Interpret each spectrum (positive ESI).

{"id": "S1", "parent_mz": 483.3453, "charge_state": "1+", "peakList": [[135.0805,93,"C9H11O+"],[133.1012,40,"C10H13+"],[123.0806,33,"C8H11O+"],[121.1014,36,"C9H13+"],[119.0857,44,"C9H11+"],[107.0859,100,"C8H11+"],[105.0702,36,"C8H9+"],[95.0860,57,"C7H11+"],[93.0703,43,"C7H9+"],[81.0704,35,"C6H9+"]]}
Ion formula C31H47O4+; adduct and structure open. Confidence 1.00. Observed at 11.6 min.

{"id": "S2", "parent_mz": 573.3760, "charge_state": "1+", "peakList": [[573.3779,100,"C32H54NaO7+ (precursor)"],[473.2874,18,"C26H42NaO6+ (C6H12O lost)"],[391.2455,74,"C21H36NaO5+ (C11H18O2 lost)"],[333.2034,30,"C18H30NaO4+"],[291.1565,56,"C15H24NaO4+"],[233.1148,27,"C12H18NaO3+"],[135.0805,16,"C9H11O+"],[109.0651,12,"C7H9O+"],[107.0859,18,"C8H11+"],[95.0860,13,"C7H11+"]]}
Ion formula C32H54NaO7+; adduct and structure open. Another ion of the same compound would help confirm this. Confidence 0.95. Observed at 11.6 min.

{"id": "S3", "parent_mz": 351.2164, "charge_state": "1+", "peakList": [[199.1326,13,"C11H19O3+ (C9H12O2 lost)"],[171.1015,100,"C9H15O3+ (C11H16O2 lost)"],[153.1272,8,"C10H17O+ (C10H14O4 lost)"],[153.0909,18,"C9H13O2+ (C11H18O3 lost)"],[125.0962,71,"C8H13O+"],[111.0807,16,"C7H11O+"],[107.0859,21,"C8H11+"],[95.0859,10,"C7H11+"],[93.0703,10,"C7H9+"],[83.0861,12,"C6H11+"]]}
Ion formula C20H31O5+; adduct and structure open. Confidence 0.96. Observed at 11.7 min.

{"id": "S4", "parent_mz": 525.3574, "charge_state": "1+", "peakList": [[161.0961,60,"C11H13O+"],[135.0805,58,"C9H11O+"],[133.1013,68,"C10H13+"],[123.0807,56,"C8H11O+"],[121.1014,61,"C9H13+"],[119.0858,64,"C9H11+"],[109.0651,55,"C7H9O+"],[107.0859,100,"C8H11+"],[95.0860,82,"C7H11+"],[93.0704,69,"C7H9+"]]}
Ion formula C33H49O5+; adduct and structure open. Confidence 0.99. Observed at 11.7 min.

{"id": "S5", "parent_mz": 585.3772, "charge_state": "1+", "peakList": [[135.0805,71,"C9H11O+"],[133.1013,38,"C10H13+"],[123.0806,48,"C8H11O+"],[121.1013,53,"C9H13+"],[119.0857,51,"C9H11+"],[109.0651,49,"C7H9O+"],[107.0859,100,"C8H11+"],[95.0860,62,"C7H11+"],[93.0704,64,"C7H9+"],[81.0705,40,"C6H9+"]]}
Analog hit: Alisol C monoacetate | CC(=O)OC(CC(C)C1=C2CC(O)C3C4(C)CCC(=O)C(C)(C)C4CCC3(C)C2(C)CC1=O)C1OC1(C)C | [M+H]+ | delta +56.0262 | +C3H4O. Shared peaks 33, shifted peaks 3. Likely C35H52O7, observed as [M+H]+. The link is tentative. Observed at 11.8 min.

{"id": "S6", "parent_mz": 553.3518, "charge_state": "1+", "peakList": [[135.0805,71,"C9H11O+"],[133.1012,50,"C10H13+"],[121.1013,48,"C9H13+"],[119.0857,62,"C9H11+"],[109.0651,64,"C7H9O+"],[107.0859,100,"C8H11+"],[105.0702,47,"C8H9+"],[95.0860,66,"C7H11+"],[93.0704,58,"C7H9+"],[81.0705,49,"C6H9+"]]}
Ion formula C34H49O6+; adduct and structure open. Confidence 0.93. Observed at 11.8 min.

{"id": "S7", "parent_mz": 241.0969, "charge_state": "1+", "peakList": [[241.0972,46,"C14H13N2O2+ (precursor)"],[196.1696,8],[150.1151,8],[141.0910,8],[140.0342,16],[120.0810,100,"C8H10N+ (C6H3NO2 lost)"],[112.0396,15,"C5H6NO2+ (C9H7N lost)"],[107.0859,10],[97.1016,9],[95.0860,13]]}
Best ion formula, uncertain: C14H13N2O2+. Confidence 0.65. Observed at 11.9 min.

{"id": "S8", "parent_mz": 312.1129, "charge_state": "1+", "peakList": [[312.1125,52,"C20H14N3O+ (precursor)"],[213.0658,28],[185.0710,100,"C11H9N2O+ (C9H5N lost)"],[167.0603,18,"C11H7N2+ (C9H7NO lost)"],[140.0494,3],[99.0808,3]]}
C20H14N3O+; most likely C20H13N3O as [M+H]+. No structure assigned. Confidence 0.99. Observed at 11.9 min.
Structure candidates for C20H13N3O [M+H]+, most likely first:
  (1H-Indol-3-yl)(9H-pyrido[3,4-b]indol-1-yl)methanone, O=C(c1c[nH]c2ccccc12)c1nccc2c1[nH]c1ccccc12, p=0.16
  Marinoquinoline F, O=C(c1c[nH]c2ccccc12)c1nc2ccccc2c2cc[nH]c12, p=0.10
  not listed, p=0.74

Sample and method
Organism or sample type: Streptomyces scabies
Instrument: Q Exactive
Medium: YMS
Extract: methanol
Genotype: knockout
Study: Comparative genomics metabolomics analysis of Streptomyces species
